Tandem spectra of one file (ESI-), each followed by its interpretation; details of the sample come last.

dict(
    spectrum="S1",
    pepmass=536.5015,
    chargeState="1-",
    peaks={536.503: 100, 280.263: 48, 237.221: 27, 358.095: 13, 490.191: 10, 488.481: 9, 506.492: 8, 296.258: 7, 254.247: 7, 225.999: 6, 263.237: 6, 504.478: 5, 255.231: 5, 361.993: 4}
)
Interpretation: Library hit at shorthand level: Cer 34:1;O2 | C34H67NO3 | [M-H]-. Belongs to ceramide. Elutes at 7.8 min. Energy setting: 35.
Fragment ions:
- 536.503: precursor
- 506.492: C33H64NO2-
- 504.478: C33H62NO2-
- 488.481: C33H62NO-
- 296.258: C18H34NO2-
- 280.263: C18H34NO-
- 263.237: C18H31O-
- 255.231: C16H31O2-
- 254.247: C16H32NO-
- 237.221: C16H29O-

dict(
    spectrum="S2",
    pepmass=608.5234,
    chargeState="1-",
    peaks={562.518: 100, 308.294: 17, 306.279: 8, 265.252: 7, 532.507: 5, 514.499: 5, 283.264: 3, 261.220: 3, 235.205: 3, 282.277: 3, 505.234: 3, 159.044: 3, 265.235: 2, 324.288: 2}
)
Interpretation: Ion formula C37H70NO5-; adduct and structure open. Elutes at 7.8 min. Energy setting: 35.
Fragment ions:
- 562.518: C36H68NO3-
- 532.507: C35H66NO2-
- 514.499: C35H64NO-
- 308.294: C20H38NO-
- 306.279: C20H36NO-
- 265.252: C18H33O-

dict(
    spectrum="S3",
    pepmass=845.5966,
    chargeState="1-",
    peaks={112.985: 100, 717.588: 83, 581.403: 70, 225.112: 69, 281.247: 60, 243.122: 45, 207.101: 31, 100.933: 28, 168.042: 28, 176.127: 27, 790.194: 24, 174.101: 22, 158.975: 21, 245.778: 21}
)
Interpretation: Ion formula C43H87N2NaO10P-; adduct and structure open. Another ion of the same compound would help confirm this. Elutes at 7.8 min. Energy setting: 35.
Fragment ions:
- 176.127: C8H18NO3-
- 112.985: C2H2NaO4-

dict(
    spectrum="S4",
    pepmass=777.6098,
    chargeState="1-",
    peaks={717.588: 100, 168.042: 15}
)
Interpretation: [M+HCOO]- of SM 36:0;O2, C41H85N2O6P. Elutes at 7.8 min. Energy setting: 35.
Fragment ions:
- 717.588: C40H82N2O6P-
- 168.042: C4H11NO4P-

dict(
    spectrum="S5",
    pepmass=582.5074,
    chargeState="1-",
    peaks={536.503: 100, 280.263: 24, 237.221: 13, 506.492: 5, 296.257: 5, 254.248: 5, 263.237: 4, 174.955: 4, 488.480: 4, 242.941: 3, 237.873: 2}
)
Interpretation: Ion formula C35H68NO5-; adduct and structure open. Likely class: Sphingolipids. Elutes at 7.8 min. Energy setting: 35.
Fragment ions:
- 536.503: C34H66NO3-
- 506.492: C33H64NO2-
- 488.480: C33H62NO-
- 296.257: C18H34NO2-
- 280.263: C18H34NO-
- 263.237: C18H31O-
- 254.248: C16H32NO-
- 237.221: C16H29O-

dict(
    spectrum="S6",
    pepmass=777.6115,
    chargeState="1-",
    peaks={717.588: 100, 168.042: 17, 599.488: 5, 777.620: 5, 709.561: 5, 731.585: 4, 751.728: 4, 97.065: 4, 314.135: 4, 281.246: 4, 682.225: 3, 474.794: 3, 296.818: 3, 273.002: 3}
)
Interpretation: Level 3: SM 36:0;O2 | C41H85N2O6P | [M+HCOO]-. Only the total of carbons and double bonds is known. Elutes at 7.9 min. Energy setting: 35.
Fragment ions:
- 717.588: C40H82N2O6P-
- 709.561: C41H78N2O5P-
- 168.042: C4H11NO4P-

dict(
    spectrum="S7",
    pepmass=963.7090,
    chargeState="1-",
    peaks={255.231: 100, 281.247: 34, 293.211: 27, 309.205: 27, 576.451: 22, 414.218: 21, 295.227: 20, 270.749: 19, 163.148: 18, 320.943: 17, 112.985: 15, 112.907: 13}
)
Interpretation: No annotation. Elutes at 7.9 min. Energy setting: 35.

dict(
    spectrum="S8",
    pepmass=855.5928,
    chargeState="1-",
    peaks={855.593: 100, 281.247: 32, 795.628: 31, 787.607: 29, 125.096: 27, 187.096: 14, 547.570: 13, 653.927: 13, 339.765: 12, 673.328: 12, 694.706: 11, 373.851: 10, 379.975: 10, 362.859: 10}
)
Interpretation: Unknown. Elutes at 7.9 min. Energy setting: 35.

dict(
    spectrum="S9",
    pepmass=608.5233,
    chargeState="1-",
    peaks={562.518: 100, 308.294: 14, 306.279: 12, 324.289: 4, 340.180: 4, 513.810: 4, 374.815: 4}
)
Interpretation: Ion formula C37H70NO5-; adduct and structure open. Elutes at 7.9 min. Energy setting: 35.
Fragment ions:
- 562.518: C36H68NO3-
- 324.289: C20H38NO2-
- 308.294: C20H38NO-
- 306.279: C20H36NO-

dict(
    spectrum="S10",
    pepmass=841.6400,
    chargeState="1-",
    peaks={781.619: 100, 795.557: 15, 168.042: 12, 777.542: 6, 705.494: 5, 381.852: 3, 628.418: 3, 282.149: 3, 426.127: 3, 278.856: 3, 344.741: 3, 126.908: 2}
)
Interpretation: Ion formula C47H90N2O8P-; adduct and structure open. Elutes at 7.9 min. Energy setting: 35.
Fragment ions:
- 781.619: C45H86N2O6P-
- 168.042: C4H11NO4P-

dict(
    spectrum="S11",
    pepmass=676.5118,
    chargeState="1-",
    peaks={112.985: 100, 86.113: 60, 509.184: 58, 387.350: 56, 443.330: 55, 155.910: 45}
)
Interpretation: Ion formula C38H71NNaO7-; adduct and structure open. Another ion of the same compound would help confirm this. Elutes at 7.9 min. Energy setting: 35.
Fragment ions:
- 443.330: C23H48NaO6-
- 112.985: C2H2NaO4-

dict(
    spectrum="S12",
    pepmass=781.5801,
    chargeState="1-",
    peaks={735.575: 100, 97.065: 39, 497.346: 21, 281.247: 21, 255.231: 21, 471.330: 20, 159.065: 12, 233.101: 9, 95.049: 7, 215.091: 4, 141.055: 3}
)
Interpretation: Ion formula C45H81O10-; adduct and structure open. Likely class: Glycerolipids. Elutes at 7.9 min. Energy setting: 35.
Fragment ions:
- 735.575: C44H79O8-
- 497.346: C28H49O7-
- 471.330: C26H47O7-
- 281.247: C18H33O2-
- 255.231: C16H31O2-
- 233.101: C10H17O6-
- 215.091: C10H15O5-
- 159.065: C7H11O4-
- 97.065: C6H9O-
- 95.049: C6H7O-

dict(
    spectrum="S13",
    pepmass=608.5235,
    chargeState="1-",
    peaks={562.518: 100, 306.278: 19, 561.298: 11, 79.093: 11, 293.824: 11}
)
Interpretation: Ion formula C37H70NO5-; adduct and structure open. Likely class: Sphingolipids. Elutes at 7.9 min. Energy setting: 35.
Fragment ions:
- 562.518: C36H68NO3-
- 306.278: C20H36NO-

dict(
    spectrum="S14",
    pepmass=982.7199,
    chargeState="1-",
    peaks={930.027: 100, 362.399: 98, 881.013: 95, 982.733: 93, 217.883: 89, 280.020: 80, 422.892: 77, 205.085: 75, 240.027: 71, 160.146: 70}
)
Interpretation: Not annotated. Elutes at 8.0 min. Energy setting: 35.

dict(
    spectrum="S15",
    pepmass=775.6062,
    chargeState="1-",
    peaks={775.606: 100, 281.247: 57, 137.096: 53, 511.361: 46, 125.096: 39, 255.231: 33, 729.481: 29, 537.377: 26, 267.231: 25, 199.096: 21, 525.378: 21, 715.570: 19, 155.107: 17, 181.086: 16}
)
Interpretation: Ion formula probably C47H83O8-. Elutes at 8.0 min. Energy setting: 35.
Fragment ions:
- 775.606: precursor
- 537.377: C31H53O7-
- 525.378: C30H53O7-
- 511.361: C29H51O7-
- 281.247: C18H33O2-
- 267.231: C17H31O2-
- 255.231: C16H31O2-
- 199.096: C10H15O4-
- 181.086: C10H13O3-
- 155.107: C9H15O2-
- 137.096: C9H13O-
- 125.096: C8H13O-

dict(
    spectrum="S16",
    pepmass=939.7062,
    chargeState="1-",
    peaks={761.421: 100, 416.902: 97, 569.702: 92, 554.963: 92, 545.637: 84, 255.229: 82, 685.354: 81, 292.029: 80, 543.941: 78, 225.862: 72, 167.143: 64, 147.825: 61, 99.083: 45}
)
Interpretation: No annotation. Elutes at 8.0 min. Energy setting: 35.

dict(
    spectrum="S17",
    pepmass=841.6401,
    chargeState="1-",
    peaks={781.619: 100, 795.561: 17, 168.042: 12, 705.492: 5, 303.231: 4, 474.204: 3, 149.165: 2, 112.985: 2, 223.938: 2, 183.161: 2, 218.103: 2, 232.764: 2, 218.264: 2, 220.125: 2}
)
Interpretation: Ion formula C47H90N2O8P-; adduct and structure open. Elutes at 8.0 min. Energy setting: 35.
Fragment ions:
- 781.619: C45H86N2O6P-
- 168.042: C4H11NO4P-

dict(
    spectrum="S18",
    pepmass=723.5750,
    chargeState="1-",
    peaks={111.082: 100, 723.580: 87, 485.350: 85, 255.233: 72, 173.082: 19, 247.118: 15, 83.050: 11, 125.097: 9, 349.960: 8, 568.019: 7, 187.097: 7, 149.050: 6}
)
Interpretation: C43H79O8-; most likely C43H80O8 as [M-H]-. No structure assigned. Likely class: Glycerolipids. Elutes at 8.0 min. Energy setting: 35.
Fragment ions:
- 723.580: precursor
- 485.350: C27H49O7-
- 255.233: C16H31O2-
- 247.118: C11H19O6-
- 187.097: C9H15O4-
- 173.082: C8H13O4-
- 125.097: C8H13O-
- 111.082: C7H11O-
- 83.050: C5H7O-

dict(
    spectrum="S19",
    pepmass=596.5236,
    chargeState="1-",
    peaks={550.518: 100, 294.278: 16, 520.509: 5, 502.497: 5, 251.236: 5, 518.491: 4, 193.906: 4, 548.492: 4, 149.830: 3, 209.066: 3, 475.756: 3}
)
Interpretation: Tentative: Cer 35:1;O2 (C35H69NO3, [M+HCOO]-). Compound class: ceramide. Elutes at 8.1 min. Energy setting: 35.
Fragment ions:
- 550.518: C35H68NO3-
- 520.509: C34H66NO2-
- 502.497: C34H64NO-
- 294.278: C19H36NO-
- 251.236: C17H31O-

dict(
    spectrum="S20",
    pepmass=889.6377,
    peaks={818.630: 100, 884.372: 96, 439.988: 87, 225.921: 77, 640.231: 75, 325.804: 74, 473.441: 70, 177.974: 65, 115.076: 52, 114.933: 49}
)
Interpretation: No confident match or formula. Elutes at 8.1 min. Energy setting: 35.

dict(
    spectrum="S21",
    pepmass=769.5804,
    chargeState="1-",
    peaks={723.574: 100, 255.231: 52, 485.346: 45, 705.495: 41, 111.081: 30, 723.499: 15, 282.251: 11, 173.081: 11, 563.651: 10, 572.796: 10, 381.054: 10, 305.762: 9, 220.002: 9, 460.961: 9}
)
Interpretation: Ion formula C44H81O10-; adduct and structure open. Likely class: Glycerolipids. Elutes at 8.1 min. Energy setting: 35.
Fragment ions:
- 723.574: C43H79O8-
- 485.346: C27H49O7-
- 255.231: C16H31O2-
- 173.081: C8H13O4-
- 111.081: C7H11O-

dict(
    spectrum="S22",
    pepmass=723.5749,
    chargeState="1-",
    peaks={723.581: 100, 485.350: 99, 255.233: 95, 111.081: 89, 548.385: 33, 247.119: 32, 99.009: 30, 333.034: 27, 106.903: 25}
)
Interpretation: C43H79O8-; most likely C43H80O8 as [M-H]-. No structure assigned. Likely class: Glycerolipids. Elutes at 8.2 min. Energy setting: 35.
Fragment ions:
- 723.581: precursor
- 485.350: C27H49O7-
- 255.233: C16H31O2-
- 247.119: C11H19O6-
- 111.081: C7H11O-
- 99.009: C4H3O3-

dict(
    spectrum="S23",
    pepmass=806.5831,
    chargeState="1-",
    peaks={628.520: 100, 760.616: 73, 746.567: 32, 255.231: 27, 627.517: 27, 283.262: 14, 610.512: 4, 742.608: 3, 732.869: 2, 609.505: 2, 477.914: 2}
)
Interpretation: [M+HCOO]- of PC 34:0, C42H84NO8P. Elutes at 8.2 min. Energy setting: 35.
Fragment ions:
- 746.567: C41H81NO8P-
- 627.517: C37H71O7-
- 283.262: C18H35O2-
- 255.231: C16H31O2-

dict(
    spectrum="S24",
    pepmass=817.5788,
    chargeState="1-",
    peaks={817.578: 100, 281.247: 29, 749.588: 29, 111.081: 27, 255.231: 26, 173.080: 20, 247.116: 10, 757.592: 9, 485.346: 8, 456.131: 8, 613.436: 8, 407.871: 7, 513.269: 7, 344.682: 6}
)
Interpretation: C46H82NaO10-; most likely C45H82O8 as [M-H+HCOONa]-. No structure assigned. Another ion of the same compound would help confirm this. Elutes at 8.2 min. Energy setting: 35.
Fragment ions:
- 817.578: precursor
- 255.231: C16H31O2-
- 111.081: C7H11O-

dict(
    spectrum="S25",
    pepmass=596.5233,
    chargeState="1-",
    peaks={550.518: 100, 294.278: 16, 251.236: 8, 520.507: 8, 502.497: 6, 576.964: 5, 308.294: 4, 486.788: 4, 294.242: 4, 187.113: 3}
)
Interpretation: Ion formula C36H70NO5-; adduct and structure open. Likely class: Sphingolipids. Elutes at 8.2 min. Energy setting: 35.
Fragment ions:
- 550.518: C35H68NO3-
- 520.507: C34H66NO2-
- 502.497: C34H64NO-
- 308.294: C20H38NO-
- 294.278: C19H36NO-
- 251.236: C17H31O-

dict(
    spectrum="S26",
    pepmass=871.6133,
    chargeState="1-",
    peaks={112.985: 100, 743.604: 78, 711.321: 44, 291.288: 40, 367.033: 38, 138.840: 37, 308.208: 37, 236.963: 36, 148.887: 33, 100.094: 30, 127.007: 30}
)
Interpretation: Ion formula C45H89N2NaO10P-; adduct and structure open. Another ion of the same compound would help confirm this. Elutes at 8.2 min. Energy setting: 35.
Fragment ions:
- 112.985: C2H2NaO4-

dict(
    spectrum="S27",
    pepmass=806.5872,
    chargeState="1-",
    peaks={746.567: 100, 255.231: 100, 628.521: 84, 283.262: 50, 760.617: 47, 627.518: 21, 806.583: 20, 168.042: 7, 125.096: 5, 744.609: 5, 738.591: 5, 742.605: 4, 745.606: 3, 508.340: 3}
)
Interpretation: Head-group and chain ions give phosphatidylcholine: PC 16:0_18:0, C42H84NO8P, [M+HCOO]-. Elutes at 8.3 min. Energy setting: 35.
Fragment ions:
- 806.583: precursor
- 746.567: C41H81NO8P-
- 627.518: C37H71O7-
- 283.262: C18H35O2-
- 255.231: C16H31O2-
- 168.042: C4H11NO4P-
- 125.096: C8H13O-

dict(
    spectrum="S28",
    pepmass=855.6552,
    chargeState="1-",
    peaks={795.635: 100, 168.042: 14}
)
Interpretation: [M+HCOO]- of SM 42:3;O2, C47H91N2O6P. Elutes at 8.3 min. Energy setting: 35.
Fragment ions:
- 795.635: C46H88N2O6P-
- 168.042: C4H11NO4P-

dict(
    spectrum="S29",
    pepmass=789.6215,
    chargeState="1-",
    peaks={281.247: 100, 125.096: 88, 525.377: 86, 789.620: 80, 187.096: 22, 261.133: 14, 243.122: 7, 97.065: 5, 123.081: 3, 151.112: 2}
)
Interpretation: Ion formula probably C48H85O8-. Elutes at 8.3 min. Energy setting: 35.
Fragment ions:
- 789.620: precursor
- 525.377: C30H53O7-
- 281.247: C18H33O2-
- 261.133: C12H21O6-
- 243.122: C12H19O5-
- 187.096: C9H15O4-
- 125.096: C8H13O-
- 97.065: C6H9O-

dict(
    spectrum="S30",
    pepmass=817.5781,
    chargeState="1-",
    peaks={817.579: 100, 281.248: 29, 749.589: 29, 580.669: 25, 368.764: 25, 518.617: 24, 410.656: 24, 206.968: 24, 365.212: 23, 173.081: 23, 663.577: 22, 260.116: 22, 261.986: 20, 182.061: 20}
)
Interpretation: C46H82NaO10-; most likely C45H82O8 as [M-H+HCOONa]-. No structure assigned. Another ion of the same compound would help confirm this. Elutes at 8.3 min. Energy setting: 35.
Fragment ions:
- 817.579: precursor
- 663.577: C38H79O8-
- 173.081: C8H13O4-

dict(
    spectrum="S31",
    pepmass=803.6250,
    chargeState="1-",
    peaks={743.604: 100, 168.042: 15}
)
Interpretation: [M+HCOO]- of SM 38:1;O2, C43H87N2O6P. Elutes at 8.4 min. Energy setting: 35.
Fragment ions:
- 743.604: C42H84N2O6P-
- 168.042: C4H11NO4P-

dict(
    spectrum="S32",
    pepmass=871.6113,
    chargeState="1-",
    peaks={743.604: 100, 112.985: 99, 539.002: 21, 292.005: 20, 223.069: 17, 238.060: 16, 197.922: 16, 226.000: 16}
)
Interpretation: Ion formula C45H89N2NaO10P-; adduct and structure open. Another ion of the same compound would help confirm this. Elutes at 8.4 min. Energy setting: 35.
Fragment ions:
- 238.060: C9H14NNaO3P-
- 112.985: C2H2NaO4-

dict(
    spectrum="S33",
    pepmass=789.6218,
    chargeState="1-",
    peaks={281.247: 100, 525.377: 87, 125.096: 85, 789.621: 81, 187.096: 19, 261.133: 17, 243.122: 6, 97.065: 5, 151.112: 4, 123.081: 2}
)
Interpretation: Ion formula probably C48H85O8-. Elutes at 8.4 min. Energy setting: 35.
Fragment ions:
- 789.621: precursor
- 525.377: C30H53O7-
- 281.247: C18H33O2-
- 261.133: C12H21O6-
- 243.122: C12H19O5-
- 187.096: C9H15O4-
- 125.096: C8H13O-
- 97.065: C6H9O-

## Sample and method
Organism: Homo sapiens
Instrument: Obitrap ID-X Tribrid
Study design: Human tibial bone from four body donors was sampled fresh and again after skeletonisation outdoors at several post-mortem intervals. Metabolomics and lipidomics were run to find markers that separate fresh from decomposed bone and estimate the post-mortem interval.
This injection: method: HILIC, negative ESI, metabolomics; decomposition stage: Fresh; time: 2-10 days (fresh, pre-placement); material: tibial bone; clinical group: deceased body donor
Project: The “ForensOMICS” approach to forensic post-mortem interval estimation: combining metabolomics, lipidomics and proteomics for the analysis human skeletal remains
